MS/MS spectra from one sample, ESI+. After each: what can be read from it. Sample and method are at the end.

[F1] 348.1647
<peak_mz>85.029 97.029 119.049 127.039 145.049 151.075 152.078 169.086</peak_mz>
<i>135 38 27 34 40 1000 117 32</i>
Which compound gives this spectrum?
Level 3: C15H22O8 | [M+NH4]+ | Homovanillyl alcohol 4-O-glucoside or isomer | COc1cc(CCO)ccc1OC1OC(CO)C(O)C(O)C1O. It comes off at 1.1 min.
Annotated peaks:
  85.029 = C4H5O2+
  119.049 = C8H7O+
  145.049 = C6H9O4+
  151.075 = C9H11O2+
  169.086 = C9H13O3+

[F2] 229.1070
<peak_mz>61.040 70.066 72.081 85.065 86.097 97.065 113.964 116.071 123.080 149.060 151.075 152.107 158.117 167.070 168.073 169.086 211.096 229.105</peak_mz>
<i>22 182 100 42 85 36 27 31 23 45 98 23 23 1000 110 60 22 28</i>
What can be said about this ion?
No annotation. It comes off at 0.8 min.

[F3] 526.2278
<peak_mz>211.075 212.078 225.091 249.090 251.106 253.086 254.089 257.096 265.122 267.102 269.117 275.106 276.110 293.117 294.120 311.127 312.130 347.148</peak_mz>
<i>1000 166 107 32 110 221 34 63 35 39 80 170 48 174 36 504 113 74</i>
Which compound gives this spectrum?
C25H36NO11+; most likely C25H32O11 as [M+NH4]+. No structure assigned. It comes off at 2.3 min.
Annotated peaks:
  211.075 = C14H11O2+
  225.091 = C15H13O2+
  251.106 = C17H15O2+
  253.086 = C16H13O3+
  257.096 = C19H13O+
  269.117 = C17H17O3+
  275.106 = C19H15O2+

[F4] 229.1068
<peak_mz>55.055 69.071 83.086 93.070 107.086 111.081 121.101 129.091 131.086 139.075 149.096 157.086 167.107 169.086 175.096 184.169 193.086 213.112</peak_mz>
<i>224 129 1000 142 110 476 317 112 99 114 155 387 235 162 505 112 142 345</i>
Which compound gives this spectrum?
Composition C11H17O5+; not identified further. It comes off at 2.6 min.
Annotated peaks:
  55.055 = C4H7+
  69.071 = C5H9+
  83.086 = C6H11+
  93.070 = C7H9+
  107.086 = C8H11+
  111.081 = C7H11O+
  121.101 = C9H13+
  129.091 = C7H13O2+
  131.086 = C10H11+ (loss of CH6O5)
  139.075 = C8H11O2+ (loss of C3H6O3)
  149.096 = C10H13O+ (loss of CH4O4)
  157.086 = C8H13O3+ (loss of C3H4O2)
  167.107 = C10H15O2+ (loss of CH2O3)
  169.086 = C9H13O3+ (loss of C2H4O2)
  175.096 = C8H15O4+ (loss of C3H2O)
  193.086 = C11H13O3+ (loss of 2 H2O)

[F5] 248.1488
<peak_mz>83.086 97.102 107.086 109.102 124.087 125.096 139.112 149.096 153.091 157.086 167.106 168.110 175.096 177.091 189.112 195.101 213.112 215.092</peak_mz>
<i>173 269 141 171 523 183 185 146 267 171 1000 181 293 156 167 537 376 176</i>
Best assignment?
C11H22NO5+; most likely C11H18O5 as [M+NH4]+. No structure assigned. It comes off at 2.9 min.
Annotated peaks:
  83.086 = C6H11+
  97.102 = C7H13+
  107.086 = C8H11+
  109.102 = C8H13+
  125.096 = C8H13O+
  139.112 = C9H15O+
  149.096 = C10H13O+ (loss of CH9NO4)
  153.091 = C9H13O2+ (loss of C2H9NO3)
  157.086 = C8H13O3+ (loss of C3H9NO2)
  167.106 = C10H15O2+ (loss of CH7NO3)
  175.096 = C8H15O4+ (loss of C3H7NO)
  177.091 = C11H13O2+ (loss of H9NO3)
  189.112 = C9H17O4+ (loss of C2H5NO)
  195.101 = C11H15O3+ (loss of 2 H2O + NH3)
  213.112 = C11H17O4+ (loss of H2O + NH3)
Chance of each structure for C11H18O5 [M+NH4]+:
  4-oxoundecanedioic acid, O=C(O)CCCCCCC(=O)CCC(=O)O (in silico) 7%
  5-oxoundecanedioic acid, O=C(O)CCCCCC(=O)CCCC(=O)O 4%
  none of these 89%

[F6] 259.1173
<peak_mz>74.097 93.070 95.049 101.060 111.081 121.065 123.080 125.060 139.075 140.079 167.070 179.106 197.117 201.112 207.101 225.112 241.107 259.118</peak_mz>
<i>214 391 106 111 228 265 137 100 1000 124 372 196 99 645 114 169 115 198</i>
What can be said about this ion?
Ion formula probably C12H19O6+. It comes off at 2.2 min.
Annotated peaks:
  93.070 = C7H9+
  95.049 = C6H7O+
  101.060 = C5H9O2+
  111.081 = C7H11O+
  121.065 = C8H9O+
  123.080 = C8H11O+
  125.060 = C7H9O2+
  139.075 = C8H11O2+
  167.070 = C9H11O3+ (loss of C3H8O3)
  179.106 = C11H15O2+ (loss of CH4O4)
  197.117 = C11H17O3+ (loss of CH2O3)
  201.112 = C10H17O4+ (loss of C2H2O2)
  241.107 = C12H17O5+ (loss of H2O)
  259.118 = precursor

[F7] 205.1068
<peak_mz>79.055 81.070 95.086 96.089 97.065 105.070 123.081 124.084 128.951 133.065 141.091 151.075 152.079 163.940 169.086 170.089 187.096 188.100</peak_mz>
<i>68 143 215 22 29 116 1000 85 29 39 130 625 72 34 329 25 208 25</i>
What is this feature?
C9H17O5+; most likely C9H16O5 as [M+H]+. No structure assigned. It comes off at 1.8 min.
Annotated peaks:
  79.055 = C6H7+
  81.070 = C6H9+
  95.086 = C7H11+
  105.070 = C8H9+
  123.081 = C8H11O+ (loss of CH6O4)
  141.091 = C8H13O2+ (loss of CH2O2 + H2O)
  151.075 = C9H11O2+ (loss of 3 H2O)
  169.086 = C9H13O3+ (loss of 2 H2O)
  187.096 = C9H15O4+ (loss of H2O)

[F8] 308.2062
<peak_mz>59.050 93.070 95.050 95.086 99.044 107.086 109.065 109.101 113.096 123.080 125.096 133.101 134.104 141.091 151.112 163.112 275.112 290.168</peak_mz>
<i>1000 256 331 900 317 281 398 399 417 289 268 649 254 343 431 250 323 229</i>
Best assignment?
C14H30NO6+; most likely C14H26O6 as [M+NH4]+. No structure assigned. It comes off at 2.9 min.
Annotated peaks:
  59.050 = C3H7O+
  93.070 = C7H9+
  95.050 = C6H7O+
  95.086 = C7H11+
  99.044 = C5H7O2+
  107.086 = C8H11+
  109.065 = C7H9O+
  109.101 = C8H13+
  113.096 = C7H13O+
  123.080 = C8H11O+
  125.096 = C8H13O+
  133.101 = C10H13+
  141.091 = C8H13O2+
  151.112 = C10H15O+
  163.112 = C11H15O+

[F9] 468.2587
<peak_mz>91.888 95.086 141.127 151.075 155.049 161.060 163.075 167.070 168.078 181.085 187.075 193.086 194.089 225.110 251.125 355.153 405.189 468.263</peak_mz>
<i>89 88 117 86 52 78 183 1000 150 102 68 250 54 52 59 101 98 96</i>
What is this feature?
C24H38NO8+; most likely C24H34O8 as [M+NH4]+. No structure assigned. It comes off at 3.0 min.
Annotated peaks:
  95.086 = C7H11+
  141.127 = C9H17O+
  151.075 = C9H11O2+
  155.049 = C11H7O+
  161.060 = C10H9O2+
  163.075 = C10H11O2+
  167.070 = C9H11O3+
  168.078 = C9H12O3+•
  181.085 = C10H13O3+
  187.075 = C12H11O2+
  193.086 = C11H13O3+
  468.263 = precursor
Chance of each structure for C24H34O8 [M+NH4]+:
  COCC(Cc1cc(OC)c(O)c(OC)c1)C(COC)Cc1cc(OC)c(O)c(OC)c1 (in silico) 16%
  none of these 84%

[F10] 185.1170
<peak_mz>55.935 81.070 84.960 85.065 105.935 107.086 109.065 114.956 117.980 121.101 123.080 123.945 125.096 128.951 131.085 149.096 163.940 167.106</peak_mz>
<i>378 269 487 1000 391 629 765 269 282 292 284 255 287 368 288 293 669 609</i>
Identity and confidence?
C10H17O3+; most likely C10H16O3 as [M+H]+. No structure assigned. It comes off at 1.5 min.
Annotated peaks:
  81.070 = C6H9+
  85.065 = C5H9O+
  107.086 = C8H11+ (loss of C2H6O3)
  109.065 = C7H9O+ (loss of C3H8O2)
  121.101 = C9H13+ (loss of CH2O2 + H2O)
  123.080 = C8H11O+ (loss of C2H6O2)
  125.096 = C8H13O+ (loss of C2H4O2)
  131.085 = C10H11+ (loss of 3 H2O)
  149.096 = C10H13O+ (loss of 2 H2O)
  167.106 = C10H15O2+ (loss of H2O)

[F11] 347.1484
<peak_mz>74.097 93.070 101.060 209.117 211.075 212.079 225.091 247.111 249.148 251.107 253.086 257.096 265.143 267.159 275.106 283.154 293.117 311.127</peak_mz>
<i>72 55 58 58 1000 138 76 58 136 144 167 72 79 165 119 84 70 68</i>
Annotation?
C19H23O6+; most likely C19H22O6 as [M+H]+. No structure assigned. It comes off at 2.3 min.
Annotated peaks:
  93.070 = C7H9+
  101.060 = C5H9O2+
  209.117 = C12H17O3+
  211.075 = C14H11O2+
  225.091 = C15H13O2+
  249.148 = C15H21O3+ (loss of C4H2O3)
  251.107 = C17H15O2+ (loss of C2H8O4)
  253.086 = C16H13O3+ (loss of C3H10O3)
  257.096 = C19H13O+ (loss of H10O5)
  265.143 = C15H21O4+ (loss of C4H2O2)
  275.106 = C19H15O2+ (loss of H8O4)
  293.117 = C19H17O3+ (loss of 3 H2O)
Chance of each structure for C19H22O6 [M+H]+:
  Oc1ccc2cc1-c1cc(ccc1O)CC(O)C(O)CC(O)C(O)C2 22%
  Oc1ccc2cc1-c1cc(ccc1O)CC(O)C(O)C(O)CC(O)C2 6%
  none of these 72%

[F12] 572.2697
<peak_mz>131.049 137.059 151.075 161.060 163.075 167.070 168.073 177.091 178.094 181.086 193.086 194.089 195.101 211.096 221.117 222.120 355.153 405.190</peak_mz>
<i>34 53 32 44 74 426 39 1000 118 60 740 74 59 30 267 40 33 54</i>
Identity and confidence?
C27H42NO12+; most likely C27H38O12 as [M+NH4]+. No structure assigned. It comes off at 2.8 min.
Annotated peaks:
  137.059 = C8H9O2+
  161.060 = C10H9O2+
  163.075 = C10H11O2+
  167.070 = C9H11O3+
  177.091 = C11H13O2+
  181.086 = C10H13O3+
  193.086 = C11H13O3+
  195.101 = C11H15O3+
  221.117 = C13H17O3+
  405.190 = C22H29O7+

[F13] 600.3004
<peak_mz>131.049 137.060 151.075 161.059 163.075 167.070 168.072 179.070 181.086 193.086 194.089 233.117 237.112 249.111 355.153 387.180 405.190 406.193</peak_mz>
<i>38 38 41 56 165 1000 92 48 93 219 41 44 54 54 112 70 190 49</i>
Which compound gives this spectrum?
C29H46NO12+; most likely C29H42O12 as [M+NH4]+. No structure assigned. It comes off at 2.9 min.
Annotated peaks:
  151.075 = C9H11O2+
  161.059 = C10H9O2+
  163.075 = C10H11O2+
  167.070 = C9H11O3+
  179.070 = C10H11O3+
  181.086 = C10H13O3+
  193.086 = C11H13O3+
  233.117 = C14H17O3+
  237.112 = C13H17O4+
  249.111 = C14H17O4+
  405.190 = C22H29O7+

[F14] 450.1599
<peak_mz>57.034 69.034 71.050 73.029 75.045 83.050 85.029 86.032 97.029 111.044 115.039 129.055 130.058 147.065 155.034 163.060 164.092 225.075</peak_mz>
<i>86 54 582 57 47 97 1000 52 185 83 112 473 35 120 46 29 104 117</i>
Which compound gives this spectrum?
C18H28NO12+; most likely C18H24O12 as [M+NH4]+. No structure assigned. It comes off at 2.2 min.
Annotated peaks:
  57.034 = C3H5O+
  69.034 = C4H5O+
  71.050 = C4H7O+
  73.029 = C3H5O2+
  75.045 = C3H7O2+
  83.050 = C5H7O+
  85.029 = C4H5O2+
  97.029 = C5H5O2+
  111.044 = C6H7O2+
  115.039 = C5H7O3+
  129.055 = C6H9O3+
  147.065 = C6H11O4+
  155.034 = C7H7O4+
  164.092 = C6H14NO4+
  225.075 = C11H13O5+

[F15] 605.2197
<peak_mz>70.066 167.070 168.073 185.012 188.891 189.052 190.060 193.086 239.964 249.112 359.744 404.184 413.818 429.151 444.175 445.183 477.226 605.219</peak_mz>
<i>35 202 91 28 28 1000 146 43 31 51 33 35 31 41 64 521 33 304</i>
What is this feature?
C28H38NaO13+; most likely C28H38O13 as [M+Na]+. No structure assigned. It comes off at 2.7 min.
Annotated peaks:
  167.070 = C9H11O3+
  189.052 = C9H10NaO3+
  190.060 = C9H11NaO3+•
  193.086 = C11H13O3+
  249.112 = C14H17O4+
  429.151 = C21H26NaO8+
  445.183 = C22H30NaO8+
  605.219 = precursor

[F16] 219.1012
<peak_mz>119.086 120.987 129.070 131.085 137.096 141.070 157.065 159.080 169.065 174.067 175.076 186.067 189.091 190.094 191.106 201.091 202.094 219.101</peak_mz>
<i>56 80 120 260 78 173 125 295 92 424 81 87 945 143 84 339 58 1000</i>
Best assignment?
Composition C13H15O3+; not identified further. It comes off at 2.7 min.
Annotated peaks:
  119.086 = C9H11+
  129.070 = C10H9+ (loss of C3H6O3)
  131.085 = C10H11+ (loss of C3H4O3)
  137.096 = C9H13O+ (loss of C4H2O2)
  141.070 = C11H9+ (loss of C2H6O3)
  157.065 = C11H9O+ (loss of C2H6O2)
  159.080 = C11H11O+ (loss of C2H4O2)
  169.065 = C12H9O+ (loss of CH6O2)
  174.067 = C11H10O2+•
  175.076 = C11H11O2+ (loss of C2H4O)
  189.091 = C12H13O2+ (loss of CH2O)
  191.106 = C12H15O2+ (loss of CO)
  201.091 = C13H13O2+ (loss of H2O)
  219.101 = precursor

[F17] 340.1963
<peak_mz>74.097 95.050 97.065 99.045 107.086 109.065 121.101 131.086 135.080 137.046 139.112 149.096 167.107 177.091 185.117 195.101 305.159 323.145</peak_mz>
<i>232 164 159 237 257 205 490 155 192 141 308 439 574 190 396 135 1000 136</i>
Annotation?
Composition C14H30NO8+; not identified further. It comes off at 2.6 min.
Annotated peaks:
  95.050 = C6H7O+
  97.065 = C6H9O+
  99.045 = C5H7O2+
  107.086 = C8H11+
  109.065 = C7H9O+
  121.101 = C9H13+
  131.086 = C10H11+
  135.080 = C9H11O+
  139.112 = C9H15O+
  149.096 = C10H13O+
  167.107 = C10H15O2+
  177.091 = C11H13O2+
  185.117 = C10H17O3+
  195.101 = C11H15O3+
  305.159 = C14H25O7+ (loss of H2O + NH3)

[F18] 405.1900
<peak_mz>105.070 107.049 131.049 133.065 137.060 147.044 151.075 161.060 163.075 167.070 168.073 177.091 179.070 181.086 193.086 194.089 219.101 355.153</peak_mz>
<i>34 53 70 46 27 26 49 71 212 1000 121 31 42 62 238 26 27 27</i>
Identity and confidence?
Composition C22H29O7+; not identified further. It comes off at 2.9 min.
Annotated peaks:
  107.049 = C7H7O+
  131.049 = C9H7O+
  133.065 = C9H9O+
  151.075 = C9H11O2+
  161.060 = C10H9O2+
  163.075 = C10H11O2+
  167.070 = C9H11O3+
  179.070 = C10H11O3+
  181.086 = C10H13O3+
  193.086 = C11H13O3+

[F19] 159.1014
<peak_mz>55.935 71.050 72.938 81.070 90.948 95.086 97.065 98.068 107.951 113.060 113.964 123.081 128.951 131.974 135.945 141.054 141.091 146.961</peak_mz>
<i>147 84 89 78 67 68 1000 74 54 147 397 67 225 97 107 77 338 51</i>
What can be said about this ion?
C8H15O3+; most likely C8H14O3 as [M+H]+. No structure assigned. It comes off at 0.7 min.
Annotated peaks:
  71.050 = C4H7O+ (loss of C4H8O2)
  81.070 = C6H9+ (loss of C2H6O3)
  95.086 = C7H11+ (loss of CH2O2 + H2O)
  97.065 = C6H9O+ (loss of C2H6O2)
  113.060 = C6H9O2+ (loss of C2H6O)
  123.081 = C8H11O+ (loss of 2 H2O)
  141.091 = C8H13O2+ (loss of H2O)

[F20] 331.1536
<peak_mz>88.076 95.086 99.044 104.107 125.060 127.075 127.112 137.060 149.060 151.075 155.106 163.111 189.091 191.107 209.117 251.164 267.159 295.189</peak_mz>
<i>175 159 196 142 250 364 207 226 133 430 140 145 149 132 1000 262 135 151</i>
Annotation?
C19H23O5+; most likely C19H22O5 as [M+H]+. No structure assigned. It comes off at 2.8 min.
Annotated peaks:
  95.086 = C7H11+
  99.044 = C5H7O2+
  125.060 = C7H9O2+
  127.075 = C7H11O2+
  127.112 = C8H15O+
  137.060 = C8H9O2+
  149.060 = C9H9O2+
  151.075 = C9H11O2+
  155.106 = C9H15O2+
  163.111 = C11H15O+
  189.091 = C12H13O2+
  191.107 = C12H15O2+
  209.117 = C12H17O3+
Chance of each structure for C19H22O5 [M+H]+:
  Tetrahydrosappanone A Trimethyl Ether, COc1ccc2c(c1)OCC(Cc1ccc(OC)c(OC)c1)C2O 16%
  none of these 84%

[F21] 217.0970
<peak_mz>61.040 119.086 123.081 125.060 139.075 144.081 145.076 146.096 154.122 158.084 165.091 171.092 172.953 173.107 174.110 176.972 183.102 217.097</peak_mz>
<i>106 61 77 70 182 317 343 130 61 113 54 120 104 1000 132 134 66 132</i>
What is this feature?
Composition C12H13N2O2+; not identified further. It comes off at 1.3 min.
Annotated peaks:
  119.086 = C9H11+ (loss of C3H2N2O2)
  123.081 = C8H11O+ (loss of C4H2N2O)
  125.060 = C7H9O2+ (loss of C5H4N2)
  139.075 = C8H11O2+ (loss of C4H2N2)
  144.081 = C10H10N+ (loss of C2H3NO2)
  145.076 = C9H9N2+ (loss of C3H4O2)
  146.096 = C10H12N+ (loss of C2HNO2)
  158.084 = C10H10N2+•
  171.092 = C11H11N2+ (loss of CH2O2)
  173.107 = C11H13N2+ (loss of CO2)
  217.097 = precursor

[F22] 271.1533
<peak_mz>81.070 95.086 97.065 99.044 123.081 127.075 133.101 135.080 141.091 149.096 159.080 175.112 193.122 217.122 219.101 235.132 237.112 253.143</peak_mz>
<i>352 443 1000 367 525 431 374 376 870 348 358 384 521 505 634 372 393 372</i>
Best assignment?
Composition C14H23O5+; not identified further. It comes off at 2.7 min.
Annotated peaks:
  81.070 = C6H9+
  95.086 = C7H11+
  97.065 = C6H9O+
  99.044 = C5H7O2+
  123.081 = C8H11O+
  127.075 = C7H11O2+
  133.101 = C10H13+
  135.080 = C9H11O+
  141.091 = C8H13O2+
  149.096 = C10H13O+
  159.080 = C11H11O+
  175.112 = C12H15O+ (loss of C2H8O4)
  193.122 = C12H17O2+ (loss of C2H6O3)
  217.122 = C14H17O2+ (loss of 3 H2O)
  219.101 = C13H15O3+ (loss of CH8O2)
  235.132 = C14H19O3+ (loss of 2 H2O)
  237.112 = C13H17O4+ (loss of CH6O)
  253.143 = C14H21O4+ (loss of H2O)

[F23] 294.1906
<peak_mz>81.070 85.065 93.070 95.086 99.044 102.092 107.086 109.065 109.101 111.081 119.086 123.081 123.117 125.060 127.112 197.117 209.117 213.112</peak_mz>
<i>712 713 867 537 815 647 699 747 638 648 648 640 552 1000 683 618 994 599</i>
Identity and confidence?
Composition C13H28NO6+; not identified further. It comes off at 2.6 min.
Annotated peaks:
  81.070 = C6H9+
  85.065 = C5H9O+
  93.070 = C7H9+
  95.086 = C7H11+
  99.044 = C5H7O2+
  107.086 = C8H11+
  109.065 = C7H9O+
  109.101 = C8H13+
  111.081 = C7H11O+
  119.086 = C9H11+
  123.081 = C8H11O+
  123.117 = C9H15+
  125.060 = C7H9O2+
  127.112 = C8H15O+
  197.117 = C11H17O3+ (loss of C2H11NO3)
  209.117 = C12H17O3+ (loss of CH11NO3)
  213.112 = C11H17O4+ (loss of C2H11NO2)

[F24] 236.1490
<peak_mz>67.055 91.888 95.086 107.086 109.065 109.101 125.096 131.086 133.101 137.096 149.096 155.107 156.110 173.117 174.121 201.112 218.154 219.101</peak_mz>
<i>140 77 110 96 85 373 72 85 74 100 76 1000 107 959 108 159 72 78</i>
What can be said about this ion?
C10H22NO5+; most likely C10H18O5 as [M+NH4]+. No structure assigned. It comes off at 2.8 min.
Annotated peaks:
  67.055 = C5H7+
  95.086 = C7H11+
  107.086 = C8H11+
  109.065 = C7H9O+
  109.101 = C8H13+
  125.096 = C8H13O+
  137.096 = C9H13O+ (loss of CH9NO4)
  155.107 = C9H15O2+ (loss of CH7NO3)
  173.117 = C9H17O3+ (loss of CH5NO2)
  201.112 = C10H17O4+ (loss of H2O + NH3)
Chance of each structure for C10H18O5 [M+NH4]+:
  2-Hydroxydecanedioic acid, O=C(O)CCCCCCCC(O)C(=O)O 32%
  none of these 68%

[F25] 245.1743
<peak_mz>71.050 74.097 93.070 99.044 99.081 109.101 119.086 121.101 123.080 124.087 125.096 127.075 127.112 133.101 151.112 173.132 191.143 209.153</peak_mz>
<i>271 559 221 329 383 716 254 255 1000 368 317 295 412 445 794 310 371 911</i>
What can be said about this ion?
C13H25O4+; most likely C13H24O4 as [M+H]+. No structure assigned. It comes off at 2.7 min.
Annotated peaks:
  71.050 = C4H7O+
  93.070 = C7H9+
  99.044 = C5H7O2+
  99.081 = C6H11O+
  109.101 = C8H13+
  119.086 = C9H11+
  121.101 = C9H13+
  123.080 = C8H11O+
  125.096 = C8H13O+
  127.075 = C7H11O2+
  127.112 = C8H15O+
  133.101 = C10H13+
  151.112 = C10H15O+ (loss of C3H10O3)
  173.132 = C13H17+ (loss of H8O4)
  191.143 = C13H19O+ (loss of 3 H2O)
  209.153 = C13H21O2+ (loss of 2 H2O)

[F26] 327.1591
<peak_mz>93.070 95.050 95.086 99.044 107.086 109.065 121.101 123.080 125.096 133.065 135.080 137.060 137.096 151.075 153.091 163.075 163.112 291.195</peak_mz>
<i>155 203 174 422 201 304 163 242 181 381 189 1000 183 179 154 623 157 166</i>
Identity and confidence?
Composition C20H23O4+; not identified further. It comes off at 2.9 min.
Annotated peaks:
  93.070 = C7H9+
  95.050 = C6H7O+
  95.086 = C7H11+
  99.044 = C5H7O2+
  107.086 = C8H11+
  109.065 = C7H9O+
  121.101 = C9H13+
  123.080 = C8H11O+
  125.096 = C8H13O+
  133.065 = C9H9O+
  135.080 = C9H11O+
  137.060 = C8H9O2+
  137.096 = C9H13O+
  151.075 = C9H11O2+
  153.091 = C9H13O2+
  163.075 = C10H11O2+
  163.112 = C11H15O+
Chance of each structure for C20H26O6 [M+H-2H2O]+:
  Secoisolariciresinol, COc1cc(CC(CO)C(CO)Cc2ccc(O)c(OC)c2)ccc1O 30%
  none of these 70%

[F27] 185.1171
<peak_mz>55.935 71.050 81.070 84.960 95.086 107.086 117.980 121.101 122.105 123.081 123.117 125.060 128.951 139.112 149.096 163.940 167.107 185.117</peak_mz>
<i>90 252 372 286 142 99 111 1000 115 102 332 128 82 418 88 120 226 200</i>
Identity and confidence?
Composition C10H17O3+; not identified further. It comes off at 2.5 min.
Annotated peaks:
  71.050 = C4H7O+
  81.070 = C6H9+
  95.086 = C7H11+ (loss of C3H6O3)
  107.086 = C8H11+ (loss of C2H6O3)
  121.101 = C9H13+ (loss of CH2O2 + H2O)
  123.081 = C8H11O+ (loss of C2H6O2)
  123.117 = C9H15+ (loss of CH2O3)
  125.060 = C7H9O2+ (loss of C3H8O)
  139.112 = C9H15O+ (loss of CH2O2)
  149.096 = C10H13O+ (loss of 2 H2O)
  167.107 = C10H15O2+ (loss of H2O)
  185.117 = precursor

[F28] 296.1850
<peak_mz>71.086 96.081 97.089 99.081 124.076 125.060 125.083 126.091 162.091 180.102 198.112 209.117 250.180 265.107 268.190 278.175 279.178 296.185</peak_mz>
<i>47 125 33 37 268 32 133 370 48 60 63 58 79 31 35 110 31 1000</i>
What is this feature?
Composition C16H26NO4+; not identified further. It comes off at 2.7 min.
Annotated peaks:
  71.086 = C5H11+
  96.081 = C6H10N+
  99.081 = C6H11O+
  124.076 = C7H10NO+
  125.060 = C7H9O2+
  126.091 = C7H12NO+
  162.091 = C10H12NO+
  180.102 = C10H14NO2+
  198.112 = C10H16NO3+ (loss of C6H10O)
  209.117 = C12H17O3+ (loss of C4H9NO)
  250.180 = C15H24NO2+ (loss of CH2O2)
  268.190 = C15H26NO3+ (loss of CO)
  278.175 = C16H24NO3+ (loss of H2O)
  296.185 = precursor

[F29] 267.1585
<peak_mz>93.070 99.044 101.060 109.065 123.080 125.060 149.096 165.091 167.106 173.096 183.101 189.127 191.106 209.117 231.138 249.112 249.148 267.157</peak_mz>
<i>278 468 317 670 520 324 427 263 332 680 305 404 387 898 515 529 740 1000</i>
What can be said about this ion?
Unknown. It comes off at 2.4 min.

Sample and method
Organism or sample type: Homo sapiens
Acquired on: Q Exactive
Study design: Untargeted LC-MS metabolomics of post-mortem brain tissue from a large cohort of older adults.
Material: brain tissue
Project: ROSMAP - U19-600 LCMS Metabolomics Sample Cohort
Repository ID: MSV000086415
